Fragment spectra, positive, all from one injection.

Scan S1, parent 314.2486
(314.2488,332) [C21H32NO+ (precursor)]  (222.1859,422) [C14H24NO+]  (209.0814,121)  (179.1433,235) [C12H19O+]  (167.0342,59)  (153.0183,91)  (151.0390,83)  (139.0391,105)  (137.0959,67) [C9H13O+]  (133.0287,59)  (123.0803,67) [C8H11O+]  (121.1010,59) [C9H13+]  (91.0541,999) [C7H7+]  (58.0650,496) [C3H8N+].
Annotation: Ion formula C21H32NO+; adduct and structure open. Estimated probability 0.99. It comes off at 5.9 min.

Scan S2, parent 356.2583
(356.2602,389) [C23H34NO2+ (precursor)]  (264.1960,270) [C16H26NO2+]  (221.1539,661) [C14H21O2+]  (203.1444,66)  (184.9244,54)  (175.9770,50)  (163.8666,52)  (149.0963,226) [C10H13O+]  (137.0959,149) [C9H13O+]  (136.1117,57) [C9H14N+]  (97.0643,62) [C6H9O+]  (96.9571,64)  (91.0540,999) [C7H7+]  (85.0644,56) [C5H9O+].
Annotation: Ion formula C23H34NO2+; adduct and structure open. Estimated probability 0.99. It comes off at 5.4 min.

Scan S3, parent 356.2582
(356.2594,405) [C23H34NO2+ (precursor)]  (264.1961,197) [C16H26NO2+]  (221.1538,999) [C14H21O2+]  (203.1431,58) [C14H19O+]  (193.1217,63) [C12H17O2+]  (165.0911,134) [C10H13O2+]  (155.1074,76) [C9H15O2+]  (137.0959,158) [C9H13O+]  (135.1166,76) [C10H15+]  (119.0853,115) [C9H11+]  (109.1008,58) [C8H13+]  (93.0695,128) [C7H9+]  (91.0538,950) [C7H7+]  (84.0805,179) [C5H10N+].
Annotation: Ion formula C23H34NO2+; adduct and structure open. Estimated probability 1.00. It comes off at 5.8 min.

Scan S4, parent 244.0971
(161.0234,213) [C9H5O3+]  (154.9941,32)  (133.0283,999) [C8H5O2+]  (107.0489,39)  (105.0333,550) [C7H5O+]  (58.0650,240) [C3H8N+].
Annotation: Ion formula C14H14NO3+; adduct and structure open. Estimated probability 0.99. It comes off at 5.8 min.

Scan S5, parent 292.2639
(292.2635,221) [C19H34NO+ (precursor)]  (200.2009,259) [C12H26NO+]  (91.0541,999) [C7H7+]  (58.0651,362) [C3H8N+].
Annotation: Ion C19H34NO+, likely [M]+ of C19H34NO; structure open. Class: Benzene and substituted derivatives. Estimated probability 0.97. It comes off at 5.9 min.
Chance of each structure for C19H34NO [M]+: 22% C[N+](C)(CCCCCCCCCCO)Cc1ccccc1 (in silico); 78% something else

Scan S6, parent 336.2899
(336.2906,245) [C21H38NO2+ (precursor)]  (244.2276,198) [C14H30NO2+]  (91.0540,999) [C7H7+]  (70.0651,40).
Annotation: Ion formula C21H38NO2+; adduct and structure open. Estimated probability 0.99. It comes off at 5.7 min.

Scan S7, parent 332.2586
(332.2614,181) [C21H34NO2+ (precursor)]  (286.7418,53)  (240.1987,97)  (179.1445,143)  (149.8592,52)  (115.0393,54)  (95.0857,111) [C7H11+]  (91.0546,999) [C7H7+]  (85.0650,80) [C5H9O+]  (84.0806,56) [C5H10N+]  (81.0702,119) [C6H9+].
Annotation: Ion formula C21H34NO2+; adduct and structure open. Estimated probability 0.99. It comes off at 5.3 min.

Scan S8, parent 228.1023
(228.1023,220) [C14H14NO2+ (precursor)]  (182.0964,691) [C13H12N+]  (180.0806,106) [C13H10N+]  (165.0698,160) [C13H9+]  (115.0545,93) [C9H7+]  (95.0850,88)  (87.0994,158)  (87.0630,73)  (86.0961,199)  (86.0597,153) [C4H8NO+]  (85.0644,123) [C5H9O+]  (68.0492,93) [C4H6N+]  (57.0696,999) [C4H9+]  (55.0540,143) [C4H7+].
Annotation: Ion formula C14H14NO2+; adduct and structure open. Estimated probability 0.98. It comes off at 5.9 min.

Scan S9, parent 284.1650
(284.1659,429) [C18H22NO2+ (precursor)]  (136.1121,999) [C9H14N+]  (132.0806,35)  (131.0492,258) [C9H7O+]  (130.0650,199) [C9H8N+]  (107.0490,359) [C7H7O+]  (105.0698,44) [C8H9+]  (103.0541,711) [C8H7+]  (79.0541,178) [C6H7+].
Annotation: Ion formula C18H22NO2+; adduct and structure open. Estimated probability 1.00. It comes off at 5.5 min.

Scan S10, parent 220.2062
(220.2061,110) [C15H26N+ (precursor)]  (128.1431,179) [C8H18N+]  (91.0538,999) [C7H7+]  (58.0649,263) [C3H8N+].
Annotation: Ion formula C15H26N+; adduct and structure open. Class: Benzene and substituted derivatives. Estimated probability 1.00. It comes off at 5.9 min.

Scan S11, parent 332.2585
(332.2587,137) [C21H34NO2+ (precursor)]  (197.1535,166) [C12H21O2+]  (197.1338,35)  (179.1434,60) [C12H19O+]  (136.1123,36)  (123.1166,60) [C9H15+]  (113.9798,41)  (111.0802,999) [C7H11O+]  (99.0800,91) [C6H11O+]  (91.0540,740) [C7H7+]  (87.0438,153) [C4H7O2+]  (84.0805,63) [C5H10N+]  (81.0696,226) [C6H9+]  (67.0540,91) [C5H7+].
Annotation: Ion formula C21H34NO2+; adduct and structure open. Class: Benzene and substituted derivatives. Estimated probability 0.99. It comes off at 5.9 min.

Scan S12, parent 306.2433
(306.2428,239) [C19H32NO2+ (precursor)]  (214.1801,271) [C12H24NO2+]  (91.0541,999) [C7H7+]  (58.0651,340) [C3H8N+].
Annotation: Ion C19H32NO2+, likely [M]+ of C19H32NO2; structure open. Class: Benzene and substituted derivatives. Estimated probability 0.98. It comes off at 5.8 min.
Chance of each structure for C19H32NO2 [M]+: 21% C[N+](C)(CCCCCCCCCC(=O)O)Cc1ccccc1 (in silico); 79% something else

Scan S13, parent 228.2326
(228.2325,999) [C14H30NO+ (precursor)]  (182.0962,524)  (180.0807,70)  (165.0696,105)  (115.0540,89)  (95.0853,52) [C7H11+]  (87.0995,86)  (86.0960,88) [C5H12N+]  (86.0598,79) [C4H8NO+]  (85.0644,99) [C5H9O+]  (81.0695,69) [C6H9+]  (68.0491,62) [C4H6N+]  (57.0696,885) [C4H9+]  (55.0540,117) [C4H7+].
Annotation: Ion formula C14H30NO+; adduct and structure open. Estimated probability 0.90. It comes off at 5.9 min.

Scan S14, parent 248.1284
(248.1282,181) [C14H18NO3+ (precursor)]  (216.1026,40)  (188.1068,999) [C12H14NO+]  (160.0753,99) [C10H10NO+]  (154.1844,30)  (146.0600,138) [C9H8NO+]  (128.1066,53) [C7H14NO+]  (121.0284,77) [C7H5O2+]  (107.0485,88) [C7H7O+]  (91.0540,56) [C7H7+]  (58.0650,37)  (55.0543,28).
Annotation: Ion C14H18NO3+, likely [M+H]+ of C14H17NO3; structure open. Estimated probability 0.73. It comes off at 5.8 min.

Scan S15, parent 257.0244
(257.0253,132) [C11H11Cl2N2O+ (precursor)]  (229.0647,41)  (178.0421,582) [C10H9ClN+]  (148.0756,152) [C9H10NO+]  (145.0760,319) [C9H9N2+]  (143.0728,587) [C10H9N+•]  (130.0650,999) [C9H8N+]  (98.0963,48)  (82.9451,41) [CHCl2+].
Annotation: Best ion formula, uncertain: C11H11Cl2N2O+. Estimated probability 0.84. It comes off at 5.5 min.

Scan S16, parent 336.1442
(170.0809,220) [C8H12NO3+]  (152.0704,999) [C8H10NO2+]  (134.0599,279) [C8H8NO+]  (91.0542,47) [C7H7+].
Annotation: Best ion formula, uncertain: C17H22NO6+. Estimated probability 0.58. It comes off at 5.6 min.

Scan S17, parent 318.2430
(318.2428,256) [C20H32NO2+ (precursor)]  (226.1801,374) [C13H24NO2+]  (91.0540,999) [C7H7+]  (58.0650,328) [C3H8N+].
Annotation: Ion formula C20H32NO2+; adduct and structure open. Estimated probability 1.00. It comes off at 5.6 min.

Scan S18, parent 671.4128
(474.2781,999) [C20H38N6O7+•]  (473.2750,421) [C25H37N4O5+]  (377.2264,125)  (376.2224,113) [C20H30N3O4+]  (361.1936,52) [C28H25+]  (360.1898,44)  (280.1742,62)  (279.1706,87) [C15H23N2O3+]  (246.1314,84)  (245.1283,118) [C14H17N2O2+]  (218.1360,86)  (217.1330,131) [C13H17N2O+]  (120.0803,151) [C8H10N+]  (98.0598,85) [C5H8NO+].
Annotation: Ion C35H55N6O7+, likely [M+H]+ of C35H54N6O7; structure open. Class: Polypeptides. Estimated probability 0.96. It comes off at 5.6 min.
Chance of each structure for C35H54N6O7 [M+H]+: 57% CC(C)CC(NC(=O)C(Cc1ccccc1)NC(=O)C1CCCN1C(=O)C1CCCN1C(=O)C(NC(=O)C(N)C(C)C)C(C)C)C(=O)O; 5% CCC(C)C(NC(=O)C(Cc1ccccc1)NC(=O)C1CCCN1C(=O)C1CCCN1C(=O)C(NC(=O)C(N)C(C)C)C(C)C)C(=O)O (in silico); 38% something else

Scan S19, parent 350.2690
(350.2705,355) [C21H36NO3+ (precursor)]  (304.2649,49)  (258.2070,215) [C14H28NO3+]  (212.2013,93) [C13H26NO+]  (196.2067,57) [C13H26N+]  (91.0541,999) [C7H7+]  (65.0383,22).
Annotation: Ion formula C21H36NO3+; adduct and structure open. Estimated probability 1.00. It comes off at 5.8 min.

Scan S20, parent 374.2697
(374.2706,396) [C23H36NO3+ (precursor)]  (282.2065,126) [C16H28NO3+]  (239.1643,275) [C14H23O3+]  (221.1541,314) [C14H21O2+]  (192.0036,49)  (187.8040,50)  (153.0908,159) [C9H13O2+]  (136.1112,50) [C9H14N+]  (135.0804,390) [C9H11O+]  (123.0804,167) [C8H11O+]  (120.1417,51)  (91.0540,999) [C7H7+]  (84.0805,180) [C5H10N+].
Annotation: Ion formula C23H36NO3+; adduct and structure open. Estimated probability 0.97. It comes off at 5.8 min.

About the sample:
Species: Escherichia coli
Acquired on: Orbitrap ID-X
Preparation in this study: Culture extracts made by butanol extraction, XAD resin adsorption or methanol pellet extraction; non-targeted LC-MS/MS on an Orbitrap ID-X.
Extract: butanol
Method: Orbitrap ID-X LC-MS/MS
Dataset: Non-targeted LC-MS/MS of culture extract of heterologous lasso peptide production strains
